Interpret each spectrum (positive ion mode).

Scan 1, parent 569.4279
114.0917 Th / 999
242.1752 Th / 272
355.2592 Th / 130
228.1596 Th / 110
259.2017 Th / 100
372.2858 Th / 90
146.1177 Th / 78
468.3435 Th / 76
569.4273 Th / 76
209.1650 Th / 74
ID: Ion C30H57N4O6+, likely [M+H]+ of C30H56N4O6; structure open. Retention time: 6.4 min.
Chance of each structure for C30H56N4O6 [M+H]+: CCCCC(=O)NCCCCCC(=O)NCCCCCC(=O)NCCCCCC(=O)NCCCCCC(=O)OC (in silico) 0.14; something else 0.86
Peak formulas, by exact mass: 569.4273 C30H57N4O6+ (precursor); 259.2017 C13H27N2O3+; 242.1752 C13H24NO3+; 228.1596 C12H22NO3+; 209.1650 C12H21N2O+; 146.1177 C7H16NO2+; 114.0917 C6H12NO+

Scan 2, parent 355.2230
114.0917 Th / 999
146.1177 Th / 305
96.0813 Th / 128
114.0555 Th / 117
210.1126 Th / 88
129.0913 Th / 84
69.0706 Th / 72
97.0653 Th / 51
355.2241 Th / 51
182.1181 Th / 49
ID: Ion formula C18H31N2O5+; adduct and structure open. Retention time: 5.7 min.
Peak formulas, by exact mass: 355.2241 C18H31N2O5+ (precursor); 210.1126 C11H16NO3+; 182.1181 C10H16NO2+; 146.1177 C7H16NO2+; 129.0913 C7H13O2+; 114.0917 C6H12NO+; 114.0555 C5H8NO2+; 97.0653 C6H9O+; 96.0813 C6H10N+; 69.0706 C5H9+

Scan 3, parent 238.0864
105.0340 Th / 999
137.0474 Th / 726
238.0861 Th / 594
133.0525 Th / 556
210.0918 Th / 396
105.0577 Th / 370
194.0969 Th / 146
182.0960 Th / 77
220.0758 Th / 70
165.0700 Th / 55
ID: Ion formula C15H12NO2+; adduct and structure open. Retention time: 7.0 min.
Peak formulas, by exact mass: 238.0861 C15H12NO2+ (precursor); 220.0758 C15H10NO+; 210.0918 C14H12NO+; 194.0969 C14H12N+; 165.0700 C13H9+; 137.0474 C7H7NO2+•; 133.0525 C8H7NO+•; 105.0577 C7H7N+•; 105.0340 C7H5O+

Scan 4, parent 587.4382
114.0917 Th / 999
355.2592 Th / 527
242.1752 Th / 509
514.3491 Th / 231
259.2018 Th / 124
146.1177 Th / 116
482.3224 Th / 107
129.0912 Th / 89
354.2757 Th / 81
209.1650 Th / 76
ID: Ion C30H59N4O7+, likely [M+NH4]+ of C30H55N3O7; structure open. Retention time: 6.0 min.
Peak formulas, by exact mass: 514.3491 C26H48N3O7+; 354.2757 C19H36N3O3+; 259.2018 C13H27N2O3+; 242.1752 C13H24NO3+; 209.1650 C12H21N2O+; 146.1177 C7H16NO2+; 129.0912 C7H13O2+; 114.0917 C6H12NO+

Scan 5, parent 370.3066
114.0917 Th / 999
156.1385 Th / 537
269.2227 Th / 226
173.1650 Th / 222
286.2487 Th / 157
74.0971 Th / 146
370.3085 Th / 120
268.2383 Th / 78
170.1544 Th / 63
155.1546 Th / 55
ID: Ion C20H40N3O3+, likely [M+H]+ of C20H39N3O3; structure open. Retention time: 5.6 min.
Peak formulas, by exact mass: 370.3085 C20H40N3O3+ (precursor); 269.2227 C15H29N2O2+; 173.1650 C9H21N2O+; 170.1544 C10H20NO+; 156.1385 C9H18NO+; 155.1546 C9H19N2+; 114.0917 C6H12NO+; 74.0971 C4H12N+

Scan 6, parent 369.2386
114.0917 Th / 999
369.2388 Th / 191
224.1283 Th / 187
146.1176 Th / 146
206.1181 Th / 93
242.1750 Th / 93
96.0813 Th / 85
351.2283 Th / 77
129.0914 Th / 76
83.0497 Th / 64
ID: Ion formula C19H33N2O5+; adduct and structure open. Retention time: 5.2 min.
Peak formulas, by exact mass: 369.2388 C19H33N2O5+ (precursor); 351.2283 C19H31N2O4+; 242.1750 C13H24NO3+; 224.1283 C12H18NO3+; 206.1181 C12H16NO2+; 146.1176 C7H16NO2+; 129.0914 C7H13O2+; 114.0917 C6H12NO+; 96.0813 C6H10N+; 83.0497 C5H7O+

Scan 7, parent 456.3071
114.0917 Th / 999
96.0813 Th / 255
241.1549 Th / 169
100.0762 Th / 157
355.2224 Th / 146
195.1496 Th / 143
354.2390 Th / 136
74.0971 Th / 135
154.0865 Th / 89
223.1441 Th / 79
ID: Best ion formula, uncertain: C23H42N3O6+. Another ion of the same compound would help confirm this. Retention time: 5.7 min.
Peak formulas, by exact mass: 354.2390 C18H32N3O4+; 241.1549 C12H21N2O3+; 223.1441 C12H19N2O2+; 195.1496 C11H19N2O+; 154.0865 C8H12NO2+; 114.0917 C6H12NO+; 100.0762 C5H10NO+; 96.0813 C6H10N+; 74.0971 C4H12N+

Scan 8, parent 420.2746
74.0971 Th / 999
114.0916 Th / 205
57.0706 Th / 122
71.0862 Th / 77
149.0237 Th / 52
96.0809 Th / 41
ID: The ion is best explained as C24H38NO5+. Retention time: 6.1 min.
Peak formulas, by exact mass: 149.0237 C8H5O3+; 114.0916 C6H12NO+; 96.0809 C6H10N+; 74.0971 C4H12N+; 71.0862 C5H11+; 57.0706 C4H9+

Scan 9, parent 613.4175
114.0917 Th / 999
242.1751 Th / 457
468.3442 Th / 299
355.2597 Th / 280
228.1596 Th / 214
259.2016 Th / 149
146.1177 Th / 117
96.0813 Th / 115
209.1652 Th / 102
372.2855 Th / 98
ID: Ion C31H57N4O8+, likely [M+H]+ of C31H56N4O8; structure open. Retention time: 5.4 min.
Peak formulas, by exact mass: 468.3442 C25H46N3O5+; 355.2597 C19H35N2O4+; 242.1751 C13H24NO3+; 228.1596 C12H22NO3+; 209.1652 C12H21N2O+; 146.1177 C7H16NO2+; 114.0917 C6H12NO+; 96.0813 C6H10N+

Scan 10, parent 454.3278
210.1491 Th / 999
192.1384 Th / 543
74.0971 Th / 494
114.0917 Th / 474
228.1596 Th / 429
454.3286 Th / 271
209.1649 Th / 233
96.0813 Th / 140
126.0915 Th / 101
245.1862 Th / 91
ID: Ion formula C24H44N3O5+; adduct and structure open. Retention time: 5.4 min.
Peak formulas, by exact mass: 454.3286 C24H44N3O5+ (precursor); 245.1862 C12H25N2O3+; 228.1596 C12H22NO3+; 210.1491 C12H20NO2+; 209.1649 C12H21N2O+; 192.1384 C12H18NO+; 126.0915 C7H12NO+; 114.0917 C6H12NO+; 96.0813 C6H10N+; 74.0971 C4H12N+

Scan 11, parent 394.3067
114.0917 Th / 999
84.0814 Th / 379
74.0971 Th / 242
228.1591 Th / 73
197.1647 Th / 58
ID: Formula C22H39N3O3 ([M+H]+), rings plus double bonds: 5. No structure assigned. Retention time: 6.9 min.
Peak formulas, by exact mass: 197.1647 C11H21N2O+; 114.0917 C6H12NO+; 84.0814 C5H10N+; 74.0971 C4H12N+

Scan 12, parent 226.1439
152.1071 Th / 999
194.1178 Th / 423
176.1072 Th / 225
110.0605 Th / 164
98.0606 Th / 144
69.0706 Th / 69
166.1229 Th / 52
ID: Ion formula C12H20NO3+; adduct and structure open. Retention time: 5.4 min.
Peak formulas, by exact mass: 194.1178 C11H16NO2+; 176.1072 C11H14NO+; 166.1229 C10H16NO+; 152.1071 C9H14NO+; 110.0605 C6H8NO+; 98.0606 C5H8NO+; 69.0706 C5H9+

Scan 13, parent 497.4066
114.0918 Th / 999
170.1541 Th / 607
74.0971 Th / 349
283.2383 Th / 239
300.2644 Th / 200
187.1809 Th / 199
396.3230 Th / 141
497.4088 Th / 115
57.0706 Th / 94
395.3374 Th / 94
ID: Ion C27H53N4O4+, likely [M+H]+ of C27H52N4O4; structure open. Retention time: 6.4 min.
Peak formulas, by exact mass: 497.4088 C27H53N4O4+ (precursor); 396.3230 C22H42N3O3+; 283.2383 C16H31N2O2+; 187.1809 C10H23N2O+; 170.1541 C10H20NO+; 114.0918 C6H12NO+; 74.0971 C4H12N+; 57.0706 C4H9+

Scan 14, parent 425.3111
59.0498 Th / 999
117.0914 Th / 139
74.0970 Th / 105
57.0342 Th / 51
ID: Level 2: PPG (7) | C21H44O8 | [M+H]+ | CC(O)COC(C)COC(C)COC(C)COC(C)COC(C)COC(C)CO. Retention time: 6.3 min.
Peak formulas, by exact mass: 117.0914 C6H13O2+; 59.0498 C3H7O+; 57.0342 C3H5O+

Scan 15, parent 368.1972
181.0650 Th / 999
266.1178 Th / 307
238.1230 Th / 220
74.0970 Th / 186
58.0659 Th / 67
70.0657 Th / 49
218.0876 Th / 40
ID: Best ion formula, uncertain: C21H26N3O3+. Retention time: 6.1 min.
Peak formulas, by exact mass: 266.1178 C17H16NO2+; 238.1230 C16H16NO+; 181.0650 C13H9O+; 74.0970 C4H12N+; 70.0657 C4H8N+; 58.0659 C3H8N+

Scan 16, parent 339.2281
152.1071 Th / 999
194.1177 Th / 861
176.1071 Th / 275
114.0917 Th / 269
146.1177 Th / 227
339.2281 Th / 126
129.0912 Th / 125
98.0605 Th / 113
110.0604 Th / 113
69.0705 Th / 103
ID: Ion formula C18H31N2O4+; adduct and structure open. Retention time: 5.6 min.
Peak formulas, by exact mass: 339.2281 C18H31N2O4+ (precursor); 194.1177 C11H16NO2+; 176.1071 C11H14NO+; 152.1071 C9H14NO+; 146.1177 C7H16NO2+; 129.0912 C7H13O2+; 114.0917 C6H12NO+; 110.0604 C6H8NO+; 98.0605 C5H8NO+; 69.0705 C5H9+

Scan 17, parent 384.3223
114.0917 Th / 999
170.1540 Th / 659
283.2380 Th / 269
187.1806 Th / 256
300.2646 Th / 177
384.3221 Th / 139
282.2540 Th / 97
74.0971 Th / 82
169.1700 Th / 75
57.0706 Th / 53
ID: Ion C21H42N3O3+, likely [M+H]+ of C21H41N3O3; structure open. Retention time: 6.3 min.
Peak formulas, by exact mass: 384.3221 C21H42N3O3+ (precursor); 187.1806 C10H23N2O+; 170.1540 C10H20NO+; 169.1700 C10H21N2+; 114.0917 C6H12NO+; 74.0971 C4H12N+; 57.0706 C4H9+

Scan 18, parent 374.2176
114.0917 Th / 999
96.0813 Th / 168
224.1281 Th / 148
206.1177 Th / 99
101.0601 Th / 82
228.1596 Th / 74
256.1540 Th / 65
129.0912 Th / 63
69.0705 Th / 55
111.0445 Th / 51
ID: Ion C18H32NO7+, likely [M+H]+ of C18H31NO7; structure open. Retention time: 5.8 min.
Peak formulas, by exact mass: 228.1596 C12H22NO3+; 224.1281 C12H18NO3+; 129.0912 C7H13O2+; 114.0917 C6H12NO+; 111.0445 C6H7O2+; 101.0601 C5H9O2+; 96.0813 C6H10N+; 69.0705 C5H9+

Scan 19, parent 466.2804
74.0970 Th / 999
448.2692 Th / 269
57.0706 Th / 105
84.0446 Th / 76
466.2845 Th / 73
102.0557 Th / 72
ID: Best ion formula, uncertain: C25H40NO7+. Retention time: 6.2 min.
Peak formulas, by exact mass: 466.2845 C25H40NO7+ (precursor); 102.0557 C4H8NO2+; 84.0446 C4H6NO+; 74.0970 C4H12N+; 57.0706 C4H9+

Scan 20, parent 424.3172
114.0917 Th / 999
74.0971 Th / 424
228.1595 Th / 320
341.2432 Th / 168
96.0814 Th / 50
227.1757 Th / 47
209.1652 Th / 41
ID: Ion formula C23H42N3O4+; adduct and structure open. Another ion of the same compound would help confirm this. Retention time: 5.6 min.
Peak formulas, by exact mass: 228.1595 C12H22NO3+; 227.1757 C12H23N2O2+; 209.1652 C12H21N2O+; 114.0917 C6H12NO+; 96.0814 C6H10N+; 74.0971 C4H12N+

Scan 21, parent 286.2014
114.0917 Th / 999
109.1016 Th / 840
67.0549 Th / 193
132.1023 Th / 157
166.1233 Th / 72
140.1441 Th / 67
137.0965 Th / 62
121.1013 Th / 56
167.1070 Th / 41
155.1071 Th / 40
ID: Ion formula C15H28NO4+; adduct and structure open. Retention time: 5.3 min.
Peak formulas, by exact mass: 167.1070 C10H15O2+; 166.1233 C10H16NO+; 155.1071 C9H15O2+; 140.1441 C9H18N+; 137.0965 C9H13O+; 132.1023 C6H14NO2+; 121.1013 C9H13+; 114.0917 C6H12NO+; 109.1016 C8H13+; 67.0549 C5H7+

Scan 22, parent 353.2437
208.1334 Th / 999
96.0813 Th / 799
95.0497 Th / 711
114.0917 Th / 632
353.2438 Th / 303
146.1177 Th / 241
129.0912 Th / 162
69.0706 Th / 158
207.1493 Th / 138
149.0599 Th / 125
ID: Ion formula C19H33N2O4+; adduct and structure open. Retention time: 5.8 min.
Peak formulas, by exact mass: 353.2438 C19H33N2O4+ (precursor); 208.1334 C12H18NO2+; 207.1493 C12H19N2O+; 149.0599 C9H9O2+; 146.1177 C7H16NO2+; 129.0912 C7H13O2+; 114.0917 C6H12NO+; 96.0813 C6H10N+; 95.0497 C6H7O+; 69.0706 C5H9+

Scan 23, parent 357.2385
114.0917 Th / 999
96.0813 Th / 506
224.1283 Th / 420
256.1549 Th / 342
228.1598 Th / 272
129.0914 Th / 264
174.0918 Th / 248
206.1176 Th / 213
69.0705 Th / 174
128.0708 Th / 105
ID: Ion formula C18H33N2O5+; adduct and structure open. Retention time: 6.5 min.
Peak formulas, by exact mass: 256.1549 C13H22NO4+; 228.1598 C12H22NO3+; 224.1283 C12H18NO3+; 174.0918 C11H12NO+; 129.0914 C7H13O2+; 128.0708 C6H10NO2+; 114.0917 C6H12NO+; 96.0813 C6H10N+; 69.0705 C5H9+

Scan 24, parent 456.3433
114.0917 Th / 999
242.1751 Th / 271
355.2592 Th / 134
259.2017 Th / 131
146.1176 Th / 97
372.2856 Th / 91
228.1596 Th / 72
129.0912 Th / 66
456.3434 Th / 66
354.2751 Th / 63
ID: Ion C24H46N3O5+, likely [M+H]+ of C24H45N3O5; structure open. Retention time: 6.3 min.
Peak formulas, by exact mass: 456.3434 C24H46N3O5+ (precursor); 259.2017 C13H27N2O3+; 242.1751 C13H24NO3+; 228.1596 C12H22NO3+; 146.1176 C7H16NO2+; 129.0912 C7H13O2+; 114.0917 C6H12NO+

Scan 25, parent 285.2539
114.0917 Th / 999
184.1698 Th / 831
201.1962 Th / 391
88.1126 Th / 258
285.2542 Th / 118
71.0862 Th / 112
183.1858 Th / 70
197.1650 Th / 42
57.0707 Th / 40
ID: Ion C16H33N2O2+, likely [M+H]+ of C16H32N2O2; structure open. Retention time: 7.0 min.
Chance of each structure for C16H32N2O2 [M+H]+: CCCCCNC(=O)CCCCCNC(=O)CCCC (in silico) 0.10; something else 0.90
Peak formulas, by exact mass: 285.2542 C16H33N2O2+ (precursor); 201.1962 C11H25N2O+; 197.1650 C11H21N2O+; 184.1698 C11H22NO+; 183.1858 C11H23N2+; 114.0917 C6H12NO+; 88.1126 C5H14N+; 71.0862 C5H11+; 57.0707 C4H9+

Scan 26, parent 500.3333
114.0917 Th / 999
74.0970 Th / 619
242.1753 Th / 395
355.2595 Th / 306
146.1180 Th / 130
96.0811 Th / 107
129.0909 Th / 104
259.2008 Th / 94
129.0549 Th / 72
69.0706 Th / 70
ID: Ion C25H46N3O7+, likely [M+H]+ of C25H45N3O7; structure open. Retention time: 5.6 min.
Peak formulas, by exact mass: 355.2595 C19H35N2O4+; 242.1753 C13H24NO3+; 146.1180 C7H16NO2+; 129.0909 C7H13O2+; 129.0549 C6H9O3+; 114.0917 C6H12NO+; 96.0811 C6H10N+; 74.0970 C4H12N+; 69.0706 C5H9+

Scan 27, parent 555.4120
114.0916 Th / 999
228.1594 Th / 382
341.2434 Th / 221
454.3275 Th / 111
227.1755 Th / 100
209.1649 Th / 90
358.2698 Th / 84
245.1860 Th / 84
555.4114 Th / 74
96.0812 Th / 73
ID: Ion C29H55N4O6+, likely [M+H]+ of C29H54N4O6; structure open. Retention time: 5.6 min.
Chance of each structure for C29H54N4O6 [M+H]+: CCCCC(=O)NCCCCCC(=O)NCCCCCC(=O)NCCCCCC(=O)NCCCCCC(=O)O (in silico) 0.16; something else 0.84
Peak formulas, by exact mass: 555.4114 C29H55N4O6+ (precursor); 245.1860 C12H25N2O3+; 228.1594 C12H22NO3+; 227.1755 C12H23N2O2+; 209.1649 C12H21N2O+; 114.0916 C6H12NO+; 96.0812 C6H10N+

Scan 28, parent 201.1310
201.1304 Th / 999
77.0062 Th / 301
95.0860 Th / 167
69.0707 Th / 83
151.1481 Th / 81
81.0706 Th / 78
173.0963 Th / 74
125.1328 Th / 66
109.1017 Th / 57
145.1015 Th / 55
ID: Ion formula C11H21OS+; adduct and structure open. Retention time: 6.3 min.
Peak formulas, by exact mass: 201.1304 C11H21OS+ (precursor); 151.1481 C11H19+; 125.1328 C9H17+; 109.1017 C8H13+; 95.0860 C7H11+; 81.0706 C6H9+; 77.0062 C2H5OS+; 69.0707 C5H9+

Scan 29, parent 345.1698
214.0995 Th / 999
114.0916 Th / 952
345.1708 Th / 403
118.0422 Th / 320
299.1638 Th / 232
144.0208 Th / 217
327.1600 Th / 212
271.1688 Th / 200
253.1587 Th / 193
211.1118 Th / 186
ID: Ion formula C20H25O5+; adduct and structure open. Retention time: 5.9 min.
Peak formulas, by exact mass: 345.1708 C20H25O5+ (precursor); 327.1600 C20H23O4+; 253.1587 C18H21O+; 214.0995 C14H14O2+•; 211.1118 C15H15O+; 118.0422 C8H6O+•

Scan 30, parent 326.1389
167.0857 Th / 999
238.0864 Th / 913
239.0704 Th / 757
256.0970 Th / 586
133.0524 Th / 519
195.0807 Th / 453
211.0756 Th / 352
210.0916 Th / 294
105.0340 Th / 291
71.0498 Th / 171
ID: Ion formula C19H20NO4+; adduct and structure open. Retention time: 7.0 min.
Peak formulas, by exact mass: 256.0970 C15H14NO3+; 239.0704 C15H11O3+; 238.0864 C15H12NO2+; 211.0756 C14H11O2+; 210.0916 C14H12NO+; 195.0807 C14H11O+; 167.0857 C13H11+; 133.0524 C8H7NO+•; 105.0340 C7H5O+; 71.0498 C4H7O+

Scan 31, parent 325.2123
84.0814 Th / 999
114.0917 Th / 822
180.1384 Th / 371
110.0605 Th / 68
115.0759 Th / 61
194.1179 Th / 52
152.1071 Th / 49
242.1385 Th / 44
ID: Ion C17H29N2O4+, likely [M+H]+ of C17H28N2O4; structure open. Retention time: 5.3 min.
Peak formulas, by exact mass: 194.1179 C11H16NO2+; 180.1384 C11H18NO+; 152.1071 C9H14NO+; 115.0759 C6H11O2+; 114.0917 C6H12NO+; 110.0605 C6H8NO+; 84.0814 C5H10N+

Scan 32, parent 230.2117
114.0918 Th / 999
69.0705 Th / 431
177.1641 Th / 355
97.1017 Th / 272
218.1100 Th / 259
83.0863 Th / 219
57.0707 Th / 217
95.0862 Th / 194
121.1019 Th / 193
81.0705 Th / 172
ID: Ion formula C13H28NO2+; adduct and structure open. Retention time: 6.9 min.
Peak formulas, by exact mass: 177.1641 C13H21+; 121.1019 C9H13+; 97.1017 C7H13+; 95.0862 C7H11+; 83.0863 C6H11+; 81.0705 C6H9+; 69.0705 C5H9+; 57.0707 C4H9+

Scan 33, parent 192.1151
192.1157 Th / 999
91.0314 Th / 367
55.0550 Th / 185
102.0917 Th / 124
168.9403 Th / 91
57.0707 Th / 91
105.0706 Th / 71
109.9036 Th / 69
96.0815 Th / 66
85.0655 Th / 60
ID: Ion C9H19ClNO+, likely [M+H]+ of C9H18ClNO; structure open. Retention time: 6.1 min.
Chance of each structure for C9H18ClNO [M+H]+: N-(4-chlorobutyl)pentanamide, CCCCC(=O)NCCCCCl 0.43; N-(4-chlorobutyl)-3-methylbutanamide, CC(C)CC(=O)NCCCCCl 0.18; something else 0.39
Peak formulas, by exact mass: 192.1157 C9H19ClNO+ (precursor); 102.0917 C5H12NO+; 96.0815 C6H10N+; 91.0314 C4H8Cl+; 85.0655 C5H9O+; 57.0707 C4H9+; 55.0550 C4H7+

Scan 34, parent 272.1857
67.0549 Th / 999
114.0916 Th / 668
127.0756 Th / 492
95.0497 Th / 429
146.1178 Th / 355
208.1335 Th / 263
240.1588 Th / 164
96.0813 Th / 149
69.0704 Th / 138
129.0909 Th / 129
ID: Ion C14H26NO4+, likely [M+H]+ of C14H25NO4; structure open. Retention time: 6.7 min.
Peak formulas, by exact mass: 208.1335 C12H18NO2+; 146.1178 C7H16NO2+; 129.0909 C7H13O2+; 127.0756 C7H11O2+; 114.0916 C6H12NO+; 96.0813 C6H10N+; 95.0497 C6H7O+; 69.0704 C5H9+; 67.0549 C5H7+

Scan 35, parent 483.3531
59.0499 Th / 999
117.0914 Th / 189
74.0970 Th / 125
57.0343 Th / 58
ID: Level 2: PPG (8) | C24H50O9 | [M+H]+ | C(C)(COC(C)COC(C)COC(C)CO)OCC(C)OCC(C)OCC(C)OCC(C)O. Retention time: 6.9 min.
Peak formulas, by exact mass: 117.0914 C6H13O2+; 59.0499 C3H7O+; 57.0343 C3H5O+

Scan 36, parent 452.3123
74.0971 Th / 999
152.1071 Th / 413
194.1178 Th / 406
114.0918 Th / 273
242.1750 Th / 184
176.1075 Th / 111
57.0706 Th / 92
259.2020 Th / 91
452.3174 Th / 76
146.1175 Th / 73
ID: Ion C24H42N3O5+, likely [M+H]+ of C24H41N3O5; structure open. Retention time: 5.9 min.
Peak formulas, by exact mass: 452.3174 C24H42N3O5+ (precursor); 259.2020 C13H27N2O3+; 242.1750 C13H24NO3+; 194.1178 C11H16NO2+; 176.1075 C11H14NO+; 152.1071 C9H14NO+; 146.1175 C7H16NO2+; 114.0918 C6H12NO+; 74.0971 C4H12N+; 57.0706 C4H9+

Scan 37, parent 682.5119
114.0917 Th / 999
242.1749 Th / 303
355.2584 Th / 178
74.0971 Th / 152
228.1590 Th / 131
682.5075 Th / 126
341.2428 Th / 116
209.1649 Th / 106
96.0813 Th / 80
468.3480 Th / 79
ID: Ion C36H68N5O7+, likely [M+H]+ of C36H67N5O7; structure open. Likely class: Fatty Acyls. Retention time: 6.6 min.
Peak formulas, by exact mass: 682.5075 C36H68N5O7+ (precursor); 355.2584 C17H33N5O3+•; 341.2428 C16H31N5O3+•; 209.1649 C12H21N2O+; 114.0917 C6H12NO+; 96.0813 C6H10N+; 74.0971 C4H12N+

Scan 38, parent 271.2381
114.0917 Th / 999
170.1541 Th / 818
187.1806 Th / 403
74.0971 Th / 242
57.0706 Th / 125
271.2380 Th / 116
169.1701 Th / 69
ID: Ion C15H31N2O2+, likely [M+H]+ of C15H30N2O2; structure open. Retention time: 6.1 min.
Chance of each structure for C15H30N2O2 [M+H]+: CC(C)CNC(=O)CCCCCNC(=O)CC(C)C (in silico) 0.08; CCCCNC(=O)CCCCCNC(=O)CCCC (in silico) 0.04; something else 0.88
Peak formulas, by exact mass: 271.2380 C15H31N2O2+ (precursor); 187.1806 C10H23N2O+; 170.1541 C10H20NO+; 169.1701 C10H21N2+; 114.0917 C6H12NO+; 74.0971 C4H12N+; 57.0706 C4H9+

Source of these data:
Source given for the study: environmental samples
MS platform: Q Exactive HF
Preparation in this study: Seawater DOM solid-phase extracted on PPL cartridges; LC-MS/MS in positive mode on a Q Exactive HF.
Method: LC-MS/MS positive mode, Q Exactive HF
Extract: PPL solid-phase extraction
Setting: ocean cast 12
Material: seawater dissolved organic matter
Study: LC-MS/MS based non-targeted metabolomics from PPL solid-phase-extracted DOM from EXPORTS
